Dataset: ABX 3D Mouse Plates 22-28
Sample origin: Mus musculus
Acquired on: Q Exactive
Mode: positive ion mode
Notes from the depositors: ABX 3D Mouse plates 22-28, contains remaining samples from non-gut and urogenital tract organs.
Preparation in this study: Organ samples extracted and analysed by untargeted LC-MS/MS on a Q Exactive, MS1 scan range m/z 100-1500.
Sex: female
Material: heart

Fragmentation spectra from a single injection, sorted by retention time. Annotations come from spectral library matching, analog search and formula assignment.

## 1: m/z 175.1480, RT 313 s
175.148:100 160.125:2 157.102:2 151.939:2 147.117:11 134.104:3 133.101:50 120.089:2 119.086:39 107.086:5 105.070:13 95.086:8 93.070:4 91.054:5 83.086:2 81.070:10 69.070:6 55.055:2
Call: The ion is C13H19+. (p = 1.00).
Fragment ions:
  m/z 55.055 C4H7+
  m/z 69.070 C5H9+
  m/z 81.070 C6H9+ (C7H10 lost)
  m/z 91.054 C7H7+ (C6H12 lost)
  m/z 93.070 C7H9+ (C6H10 lost)
  m/z 95.086 C7H11+ (C6H8 lost)
  m/z 105.070 C8H9+ (C5H10 lost)
  m/z 107.086 C8H11+ (C5H8 lost)
  m/z 119.086 C9H11+ (C4H8 lost)
  m/z 133.101 C10H13+ (C3H6 lost)
  m/z 147.117 C11H15+ (C2H4 lost)
  m/z 175.148 precursor
Candidates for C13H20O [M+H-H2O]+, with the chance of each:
  2,5,5-trimethyl-1,3,6,7-tetrahydronaphthalen-2-ol, CC1(O)CC=C2C(=CCCC2(C)C)C1: 12%
  CC1=CC2=CC(O)CC(C)(C)C2CC1 (in silico): 3%
  something else: 85%

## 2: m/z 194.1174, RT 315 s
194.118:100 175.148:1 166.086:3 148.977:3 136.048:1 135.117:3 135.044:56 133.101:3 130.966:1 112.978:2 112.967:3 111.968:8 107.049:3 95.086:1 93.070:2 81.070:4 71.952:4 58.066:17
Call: The ion is C11H16NO2+. (p = 1.00).
Fragment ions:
  m/z 58.066 C3H8N+
  m/z 81.070 C6H9+
  m/z 93.070 C7H9+
  m/z 107.049 C7H7O+ (C4H9NO lost)
  m/z 133.101 C10H13+ (CH3NO2 lost)
  m/z 135.044 C8H7O2+ (C3H9N lost)
  m/z 135.117 C10H15+ (CHNO2 lost)
  m/z 166.086 C9H12NO2+ (C2H4 lost)
  m/z 194.118 precursor
Candidates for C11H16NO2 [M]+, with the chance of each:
  (4-carboxyphenyl)methyl-trimethylazanium, C[N+](C)(C)Cc1ccc(C(=O)O)cc1: 30%
  something else: 70%

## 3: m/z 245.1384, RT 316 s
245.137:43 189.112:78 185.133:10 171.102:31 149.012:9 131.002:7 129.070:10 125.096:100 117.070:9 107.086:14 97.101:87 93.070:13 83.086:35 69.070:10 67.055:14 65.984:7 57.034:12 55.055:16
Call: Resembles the [M+H]+ spectrum of Diethyl 2-methyl-3-oxosuccinate (CCOC(=O)C(=O)C(C)C(=O)OCC, m/z 203.0914); the precursor differs by +C3H6. That gives C12H20O5 ([M+H]+). The link is tentative.
Fragment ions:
  m/z 55.055 C4H7+
  m/z 57.034 C3H5O+
  m/z 67.055 C5H7+
  m/z 69.070 C5H9+
  m/z 83.086 C6H11+
  m/z 93.070 C7H9+
  m/z 97.101 C7H13+
  m/z 107.086 C8H11+
  m/z 125.096 C8H13O+
  m/z 171.102 C9H15O3+ (C3H6O2 lost)
  m/z 189.112 C9H17O4+ (C3H4O lost)
  m/z 245.137 precursor

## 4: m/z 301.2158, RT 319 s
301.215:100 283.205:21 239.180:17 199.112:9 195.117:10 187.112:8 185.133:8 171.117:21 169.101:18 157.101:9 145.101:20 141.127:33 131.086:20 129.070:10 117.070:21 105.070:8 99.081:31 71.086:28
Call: The ion is C20H29O2+. (p = 0.99).
Fragment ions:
  m/z 71.086 C5H11+
  m/z 99.081 C6H11O+
  m/z 105.070 C8H9+
  m/z 117.070 C9H9+
  m/z 129.070 C10H9+
  m/z 131.086 C10H11+
  m/z 141.127 C9H17O+
  m/z 145.101 C11H13+
  m/z 157.101 C12H13+
  m/z 169.101 C13H13+
  m/z 171.117 C13H15+
  m/z 185.133 C14H17+
  m/z 187.112 C13H15O+
  m/z 199.112 C14H15O+
  m/z 239.180 C18H23+ (C2H6O2 lost)
  m/z 283.205 C20H27O+ (H2O lost)
  m/z 301.215 precursor

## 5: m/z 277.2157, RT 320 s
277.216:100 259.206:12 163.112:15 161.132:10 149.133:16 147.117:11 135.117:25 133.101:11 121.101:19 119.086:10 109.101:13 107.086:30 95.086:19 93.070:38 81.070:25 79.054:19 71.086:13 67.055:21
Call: The ion is C18H29O2+. (p = 1.00).
Fragment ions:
  m/z 67.055 C5H7+
  m/z 71.086 C5H11+
  m/z 79.054 C6H7+
  m/z 81.070 C6H9+
  m/z 93.070 C7H9+
  m/z 95.086 C7H11+
  m/z 107.086 C8H11+
  m/z 109.101 C8H13+
  m/z 119.086 C9H11+
  m/z 121.101 C9H13+
  m/z 133.101 C10H13+
  m/z 135.117 C10H15+
  m/z 147.117 C11H15+
  m/z 149.133 C11H17+
  m/z 161.132 C12H17+
  m/z 163.112 C11H15O+
  m/z 259.206 C18H27O+ (H2O lost)
  m/z 277.216 precursor

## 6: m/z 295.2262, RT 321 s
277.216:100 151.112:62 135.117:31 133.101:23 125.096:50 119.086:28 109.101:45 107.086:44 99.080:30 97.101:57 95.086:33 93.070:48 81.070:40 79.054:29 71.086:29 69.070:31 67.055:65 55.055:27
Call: Ion C18H31O3+, likely [M+H]+ of C18H30O3; structure open. (p = 0.84).
Fragment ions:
  m/z 55.055 C4H7+
  m/z 67.055 C5H7+
  m/z 69.070 C5H9+
  m/z 71.086 C5H11+
  m/z 79.054 C6H7+
  m/z 81.070 C6H9+
  m/z 93.070 C7H9+
  m/z 95.086 C7H11+
  m/z 97.101 C7H13+
  m/z 99.080 C6H11O+
  m/z 107.086 C8H11+
  m/z 109.101 C8H13+
  m/z 119.086 C9H11+
  m/z 125.096 C8H13O+
  m/z 133.101 C10H13+
  m/z 135.117 C10H15+
  m/z 151.112 C10H15O+
  m/z 277.216 C18H29O2+ (H2O lost)

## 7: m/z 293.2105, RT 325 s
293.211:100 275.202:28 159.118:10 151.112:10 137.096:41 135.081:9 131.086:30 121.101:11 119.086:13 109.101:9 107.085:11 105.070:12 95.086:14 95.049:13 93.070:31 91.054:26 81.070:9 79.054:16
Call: The ion is C18H29O3+. (p = 1.00).
Fragment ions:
  m/z 79.054 C6H7+
  m/z 81.070 C6H9+
  m/z 91.054 C7H7+
  m/z 93.070 C7H9+
  m/z 95.049 C6H7O+
  m/z 95.086 C7H11+
  m/z 105.070 C8H9+
  m/z 107.085 C8H11+
  m/z 109.101 C8H13+
  m/z 119.086 C9H11+
  m/z 121.101 C9H13+
  m/z 131.086 C10H11+
  m/z 135.081 C9H11O+
  m/z 137.096 C9H13O+
  m/z 151.112 C10H15O+
  m/z 159.118 C12H15+
  m/z 293.211 precursor

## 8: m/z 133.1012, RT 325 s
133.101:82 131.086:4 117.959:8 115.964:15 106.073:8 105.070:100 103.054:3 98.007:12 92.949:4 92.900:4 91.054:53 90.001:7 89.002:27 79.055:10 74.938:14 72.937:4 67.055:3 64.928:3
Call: The ion is C10H13+. Possibly formed in the source. (p = 1.00).
Fragment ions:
  m/z 79.055 C6H7+ (C4H6 lost)
  m/z 91.054 C7H7+ (C3H6 lost)
  m/z 105.070 C8H9+ (C2H4 lost)
  m/z 133.101 precursor

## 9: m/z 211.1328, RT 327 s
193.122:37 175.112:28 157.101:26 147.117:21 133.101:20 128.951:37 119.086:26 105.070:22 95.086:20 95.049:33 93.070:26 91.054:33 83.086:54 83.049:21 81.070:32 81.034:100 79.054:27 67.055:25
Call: Ion C12H19O3+, likely [M+H]+ of C12H18O3; structure open. (p = 0.92).
Fragment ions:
  m/z 67.055 C5H7+
  m/z 79.054 C6H7+
  m/z 81.034 C5H5O+
  m/z 81.070 C6H9+
  m/z 83.049 C5H7O+
  m/z 83.086 C6H11+
  m/z 91.054 C7H7+
  m/z 93.070 C7H9+
  m/z 95.049 C6H7O+
  m/z 95.086 C7H11+
  m/z 105.070 C8H9+
  m/z 119.086 C9H11+ (C3H8O3 lost)
  m/z 133.101 C10H13+ (C2H6O3 lost)
  m/z 147.117 C11H15+ (CH2O2 + H2O lost)
  m/z 157.101 C12H13+ (3 H2O lost)
  m/z 175.112 C12H15O+ (2 H2O lost)
  m/z 193.122 C12H17O2+ (H2O lost)
Candidates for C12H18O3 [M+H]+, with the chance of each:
  2-furan-octanoic acid, O=C(O)CCCCCCCc1ccco1: 38%
  something else: 62%

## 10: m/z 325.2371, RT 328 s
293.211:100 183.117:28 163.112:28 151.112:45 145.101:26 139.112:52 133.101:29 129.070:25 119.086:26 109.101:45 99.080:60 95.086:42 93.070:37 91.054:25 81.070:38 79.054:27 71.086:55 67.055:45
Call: The ion is C19H33O4+. (p = 1.00).
Fragment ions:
  m/z 67.055 C5H7+
  m/z 71.086 C5H11+
  m/z 79.054 C6H7+
  m/z 81.070 C6H9+
  m/z 91.054 C7H7+
  m/z 93.070 C7H9+
  m/z 95.086 C7H11+
  m/z 99.080 C6H11O+
  m/z 109.101 C8H13+
  m/z 119.086 C9H11+
  m/z 129.070 C10H9+
  m/z 133.101 C10H13+
  m/z 139.112 C9H15O+
  m/z 145.101 C11H13+
  m/z 151.112 C10H15O+
  m/z 163.112 C11H15O+
  m/z 293.211 C18H29O3+ (CH4O lost)

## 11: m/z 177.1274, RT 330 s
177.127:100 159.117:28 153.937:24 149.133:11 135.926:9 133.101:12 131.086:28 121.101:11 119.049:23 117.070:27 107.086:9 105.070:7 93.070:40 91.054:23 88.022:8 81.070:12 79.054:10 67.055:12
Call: The ion is C12H17O+. (p = 1.00).
Fragment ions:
  m/z 67.055 C5H7+
  m/z 79.054 C6H7+ (C6H10O lost)
  m/z 81.070 C6H9+ (C6H8O lost)
  m/z 91.054 C7H7+ (C5H10O lost)
  m/z 93.070 C7H9+ (C5H8O lost)
  m/z 105.070 C8H9+ (C4H8O lost)
  m/z 107.086 C8H11+ (C4H6O lost)
  m/z 117.070 C9H9+ (C3H8O lost)
  m/z 119.049 C8H7O+ (C4H10 lost)
  m/z 121.101 C9H13+ (C3H4O lost)
  m/z 131.086 C10H11+ (C2H6O lost)
  m/z 133.101 C10H13+ (C2H4O lost)
  m/z 149.133 C11H17+ (CO lost)
  m/z 159.117 C12H15+ (H2O lost)
  m/z 177.127 precursor

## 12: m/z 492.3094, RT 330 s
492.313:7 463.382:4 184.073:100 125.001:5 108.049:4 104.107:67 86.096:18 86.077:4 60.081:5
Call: Level 3: LPC 16:2 | C24H46NO7P | [M+H]+. The chain is known only by its carbons and double bonds.
Fragment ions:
  m/z 60.081 C3H10N+
  m/z 86.096 C5H12N+
  m/z 104.107 C5H14NO+
  m/z 125.001 C2H6O4P+
  m/z 184.073 C5H15NO4P+
  m/z 492.313 precursor

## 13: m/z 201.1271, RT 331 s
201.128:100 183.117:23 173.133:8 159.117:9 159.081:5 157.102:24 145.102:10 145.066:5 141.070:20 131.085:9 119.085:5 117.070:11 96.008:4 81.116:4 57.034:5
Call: The ion is C14H17O+. (p = 1.00).
Fragment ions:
  m/z 57.034 C3H5O+
  m/z 117.070 C9H9+ (C5H8O lost)
  m/z 119.085 C9H11+ (C5H6O lost)
  m/z 131.085 C10H11+ (C4H6O lost)
  m/z 141.070 C11H9+ (C3H8O lost)
  m/z 145.066 C10H9O+ (C4H8 lost)
  m/z 145.102 C11H13+ (C3H4O lost)
  m/z 157.102 C12H13+ (C2H4O lost)
  m/z 159.081 C11H11O+ (C3H6 lost)
  m/z 159.117 C12H15+ (C2H2O lost)
  m/z 173.133 C13H17+ (CO lost)
  m/z 183.117 C14H15+ (H2O lost)
  m/z 201.128 precursor

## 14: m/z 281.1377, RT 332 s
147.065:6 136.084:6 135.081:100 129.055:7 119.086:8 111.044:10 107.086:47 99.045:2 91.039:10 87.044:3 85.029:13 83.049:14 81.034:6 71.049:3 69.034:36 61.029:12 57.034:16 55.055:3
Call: The ion is C15H21O5+. (p = 1.00).
Fragment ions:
  m/z 57.034 C3H5O+
  m/z 61.029 C2H5O2+
  m/z 69.034 C4H5O+
  m/z 81.034 C5H5O+
  m/z 83.049 C5H7O+
  m/z 85.029 C4H5O2+
  m/z 91.039 C3H7O3+
  m/z 107.086 C8H11+
  m/z 111.044 C6H7O2+
  m/z 119.086 C9H11+
  m/z 129.055 C6H9O3+
  m/z 135.081 C9H11O+
  m/z 147.065 C6H11O4+
Candidates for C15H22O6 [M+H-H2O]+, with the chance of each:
  Cc1ccc(C2OC(CO)C(O)C(C(O)CO)O2)cc1C: 27%
  Cc1ccc(C2OCC(O)C(C(O)C(O)CO)O2)cc1C: 9%
  Cc1ccc(C2OCC(O)C(C(O)C(O)CO)O2)c(C)c1: 7%
  something else: 57%

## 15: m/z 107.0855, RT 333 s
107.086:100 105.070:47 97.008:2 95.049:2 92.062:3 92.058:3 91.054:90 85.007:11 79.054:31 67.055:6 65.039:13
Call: The ion is C8H11+. (p = 1.00) Co-elutes with 14, which gives this ion as a fragment: possibly formed in the source.
Fragment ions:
  m/z 65.039 C5H5+ (C3H6 lost)
  m/z 67.055 C5H7+ (C3H4 lost)
  m/z 79.054 C6H7+ (C2H4 lost)
  m/z 91.054 C7H7+ (CH4 lost)
  m/z 107.086 precursor

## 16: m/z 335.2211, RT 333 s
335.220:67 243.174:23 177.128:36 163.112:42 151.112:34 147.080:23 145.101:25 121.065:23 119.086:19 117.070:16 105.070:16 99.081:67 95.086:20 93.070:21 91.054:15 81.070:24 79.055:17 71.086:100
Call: The ion is C20H31O4+. This ion alone may not settle the call. (p = 0.97).
Fragment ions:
  m/z 71.086 C5H11+
  m/z 79.055 C6H7+
  m/z 81.070 C6H9+
  m/z 91.054 C7H7+
  m/z 93.070 C7H9+
  m/z 95.086 C7H11+
  m/z 99.081 C6H11O+
  m/z 105.070 C8H9+
  m/z 117.070 C9H9+
  m/z 119.086 C9H11+
  m/z 121.065 C8H9O+
  m/z 145.101 C11H13+
  m/z 147.080 C10H11O+
  m/z 151.112 C10H15O+
  m/z 163.112 C11H15O+
  m/z 177.128 C12H17O+
  m/z 243.174 C17H23O+ (C3H8O3 lost)
  m/z 335.220 precursor

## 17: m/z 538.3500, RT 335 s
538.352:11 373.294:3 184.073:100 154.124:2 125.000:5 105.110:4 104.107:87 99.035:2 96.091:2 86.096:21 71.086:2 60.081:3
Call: Lipid LPC 18:1;O (C26H52NO8P, [M+H]+); chains and positions are not fixed. (p = 0.91).
Fragment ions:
  m/z 86.096 C5H12N+
  m/z 104.107 C5H14NO+
  m/z 125.000 C2H6O4P+
  m/z 184.073 C5H15NO4P+
  m/z 538.352 precursor

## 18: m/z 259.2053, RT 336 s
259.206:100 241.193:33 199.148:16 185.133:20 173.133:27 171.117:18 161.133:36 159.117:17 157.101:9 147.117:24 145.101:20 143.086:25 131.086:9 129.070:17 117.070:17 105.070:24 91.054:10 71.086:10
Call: The ion is C18H27O+. Class: Fatty Acyls. (p = 1.00).
Fragment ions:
  m/z 71.086 C5H11+
  m/z 91.054 C7H7+
  m/z 105.070 C8H9+
  m/z 117.070 C9H9+
  m/z 129.070 C10H9+
  m/z 131.086 C10H11+
  m/z 143.086 C11H11+
  m/z 145.101 C11H13+
  m/z 147.117 C11H15+
  m/z 157.101 C12H13+
  m/z 159.117 C12H15+
  m/z 161.133 C12H17+ (C6H10O lost)
  m/z 171.117 C13H15+ (C5H12O lost)
  m/z 173.133 C13H17+ (C5H10O lost)
  m/z 185.133 C14H17+ (C4H10O lost)
  m/z 199.148 C15H19+ (C3H8O lost)
  m/z 259.206 precursor

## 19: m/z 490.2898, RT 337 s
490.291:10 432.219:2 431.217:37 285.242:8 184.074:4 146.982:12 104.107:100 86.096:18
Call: C22H46NO7P, seen as [M+Na]+: LPC 14:0. (lysophosphatidylcholine).
Fragment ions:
  m/z 86.096 C5H12N+
  m/z 104.107 C5H14NO+
  m/z 146.982 C2H5NaO4P+
  m/z 285.242 C17H33O3+
  m/z 431.217 C19H37NaO7P+ (C3H9N lost)
  m/z 490.291 precursor

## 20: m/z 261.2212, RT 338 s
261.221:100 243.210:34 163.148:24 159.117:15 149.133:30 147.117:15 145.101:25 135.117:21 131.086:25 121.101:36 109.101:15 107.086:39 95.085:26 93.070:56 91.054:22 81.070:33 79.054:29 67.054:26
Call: The ion is C18H29O+. (p = 1.00).
Fragment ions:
  m/z 67.054 C5H7+
  m/z 79.054 C6H7+
  m/z 81.070 C6H9+
  m/z 91.054 C7H7+
  m/z 93.070 C7H9+
  m/z 95.085 C7H11+
  m/z 107.086 C8H11+
  m/z 109.101 C8H13+
  m/z 121.101 C9H13+
  m/z 131.086 C10H11+
  m/z 135.117 C10H15+
  m/z 145.101 C11H13+
  m/z 147.117 C11H15+
  m/z 149.133 C11H17+
  m/z 159.117 C12H15+
  m/z 163.148 C12H19+ (C6H10O lost)
  m/z 243.210 C18H27+ (H2O lost)
  m/z 261.221 precursor

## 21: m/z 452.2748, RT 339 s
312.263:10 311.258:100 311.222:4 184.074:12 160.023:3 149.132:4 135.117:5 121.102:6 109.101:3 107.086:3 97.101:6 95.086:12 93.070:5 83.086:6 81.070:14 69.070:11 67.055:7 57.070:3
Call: The ion is C21H43NO7P+. Class: Glycerophospholipids. (p = 1.00).
Fragment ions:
  m/z 67.055 C5H7+
  m/z 69.070 C5H9+
  m/z 81.070 C6H9+
  m/z 83.086 C6H11+
  m/z 93.070 C7H9+
  m/z 95.086 C7H11+
  m/z 97.101 C7H13+
  m/z 121.102 C9H13+
  m/z 135.117 C10H15+
  m/z 149.132 C11H17+
  m/z 184.074 C5H15NO4P+
  m/z 311.222 C18H31O4+
  m/z 311.258 C19H35O3+

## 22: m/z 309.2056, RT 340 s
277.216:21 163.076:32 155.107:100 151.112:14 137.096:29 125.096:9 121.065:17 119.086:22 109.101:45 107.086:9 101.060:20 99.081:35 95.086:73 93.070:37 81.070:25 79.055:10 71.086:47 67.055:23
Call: The ion is C18H29O4+. (p = 0.99).
Fragment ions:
  m/z 67.055 C5H7+
  m/z 71.086 C5H11+
  m/z 79.055 C6H7+
  m/z 81.070 C6H9+
  m/z 93.070 C7H9+
  m/z 95.086 C7H11+
  m/z 99.081 C6H11O+
  m/z 101.060 C5H9O2+
  m/z 107.086 C8H11+
  m/z 109.101 C8H13+
  m/z 119.086 C9H11+
  m/z 121.065 C8H9O+
  m/z 125.096 C8H13O+
  m/z 137.096 C9H13O+
  m/z 151.112 C10H15O+
  m/z 155.107 C9H15O2+
  m/z 163.076 C10H11O2+

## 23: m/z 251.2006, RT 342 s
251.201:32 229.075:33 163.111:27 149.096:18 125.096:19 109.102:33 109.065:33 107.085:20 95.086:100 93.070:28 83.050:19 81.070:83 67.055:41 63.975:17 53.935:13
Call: The ion is C16H27O2+. (p = 1.00).
Fragment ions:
  m/z 67.055 C5H7+
  m/z 81.070 C6H9+
  m/z 83.050 C5H7O+
  m/z 93.070 C7H9+
  m/z 95.086 C7H11+
  m/z 107.085 C8H11+
  m/z 109.065 C7H9O+
  m/z 109.102 C8H13+
  m/z 125.096 C8H13O+
  m/z 149.096 C10H13O+
  m/z 163.111 C11H15O+ (C5H12O lost)
  m/z 251.201 precursor

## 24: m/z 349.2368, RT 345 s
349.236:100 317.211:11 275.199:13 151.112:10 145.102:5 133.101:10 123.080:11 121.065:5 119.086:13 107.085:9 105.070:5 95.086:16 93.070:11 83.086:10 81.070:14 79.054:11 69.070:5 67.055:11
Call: The ion is C21H33O4+. (p = 1.00).
Fragment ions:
  m/z 67.055 C5H7+
  m/z 69.070 C5H9+
  m/z 79.054 C6H7+
  m/z 81.070 C6H9+
  m/z 83.086 C6H11+
  m/z 93.070 C7H9+
  m/z 95.086 C7H11+
  m/z 105.070 C8H9+
  m/z 107.085 C8H11+
  m/z 119.086 C9H11+
  m/z 121.065 C8H9O+
  m/z 123.080 C8H11O+
  m/z 133.101 C10H13+
  m/z 145.102 C11H13+
  m/z 151.112 C10H15O+
  m/z 317.211 C20H29O3+ (CH4O lost)
  m/z 349.236 precursor
Candidates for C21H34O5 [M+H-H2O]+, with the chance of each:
  CCC=CCC1C(=O)C=CC1CCCCCCCC(=O)OCC(O)CO: 29%
  something else: 71%

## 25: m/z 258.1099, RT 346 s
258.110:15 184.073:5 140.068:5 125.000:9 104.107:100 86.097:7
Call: [M]+, C8H21NO6P, C[N+](C)(C)CCOP(=O)(O)OCC(O)CO, Glycero-3-phosphocholine [level 2]. Compound class: Lipids and lipid-like molecules > Glycerophospholipids.
Fragment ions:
  m/z 86.097 C5H12N+
  m/z 104.107 C5H14NO+
  m/z 125.000 C2H6O4P+
  m/z 184.073 C5H15NO4P+ (C3H6O2 lost)
  m/z 258.110 precursor

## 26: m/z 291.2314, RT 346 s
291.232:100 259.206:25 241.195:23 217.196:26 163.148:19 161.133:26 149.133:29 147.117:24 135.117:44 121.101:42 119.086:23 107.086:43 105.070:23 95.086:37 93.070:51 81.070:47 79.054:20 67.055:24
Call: The ion is C19H31O2+. Class: Fatty Acyls. (p = 1.00).
Fragment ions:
  m/z 67.055 C5H7+
  m/z 79.054 C6H7+
  m/z 81.070 C6H9+
  m/z 93.070 C7H9+
  m/z 95.086 C7H11+
  m/z 105.070 C8H9+
  m/z 107.086 C8H11+
  m/z 119.086 C9H11+
  m/z 121.101 C9H13+
  m/z 135.117 C10H15+
  m/z 147.117 C11H15+
  m/z 149.133 C11H17+
  m/z 161.133 C12H17+
  m/z 163.148 C12H19+
  m/z 217.196 C16H25+ (C3H6O2 lost)
  m/z 241.195 C18H25+ (CH6O2 lost)
  m/z 259.206 C18H27O+ (CH4O lost)
  m/z 291.232 precursor

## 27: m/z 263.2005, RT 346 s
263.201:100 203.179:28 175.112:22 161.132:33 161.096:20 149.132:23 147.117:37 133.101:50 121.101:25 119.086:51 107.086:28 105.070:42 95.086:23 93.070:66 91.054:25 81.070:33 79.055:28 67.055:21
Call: The ion is C17H27O2+. (p = 1.00).
Fragment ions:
  m/z 67.055 C5H7+
  m/z 79.055 C6H7+
  m/z 81.070 C6H9+
  m/z 91.054 C7H7+
  m/z 93.070 C7H9+
  m/z 95.086 C7H11+
  m/z 105.070 C8H9+
  m/z 107.086 C8H11+
  m/z 119.086 C9H11+
  m/z 121.101 C9H13+
  m/z 133.101 C10H13+
  m/z 147.117 C11H15+
  m/z 149.132 C11H17+
  m/z 161.096 C11H13O+
  m/z 161.132 C12H17+
  m/z 175.112 C12H15O+ (C5H12O lost)
  m/z 203.179 C15H23+ (C2H4O2 lost)
  m/z 263.201 precursor

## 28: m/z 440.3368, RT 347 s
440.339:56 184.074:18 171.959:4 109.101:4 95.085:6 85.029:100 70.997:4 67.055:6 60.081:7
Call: Fragments are those of a acylcarnitine. Mass fits CAR 18:2;O, C25H45NO5, as [M+H]+.
Fragment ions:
  m/z 60.081 C3H10N+
  m/z 67.055 C5H7+
  m/z 85.029 C4H5O2+
  m/z 95.085 C7H11+
  m/z 109.101 C8H13+
  m/z 184.074 C9H12O4+•
  m/z 440.339 precursor

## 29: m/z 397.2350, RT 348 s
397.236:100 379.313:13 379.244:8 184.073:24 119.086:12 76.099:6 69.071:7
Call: Not annotated.
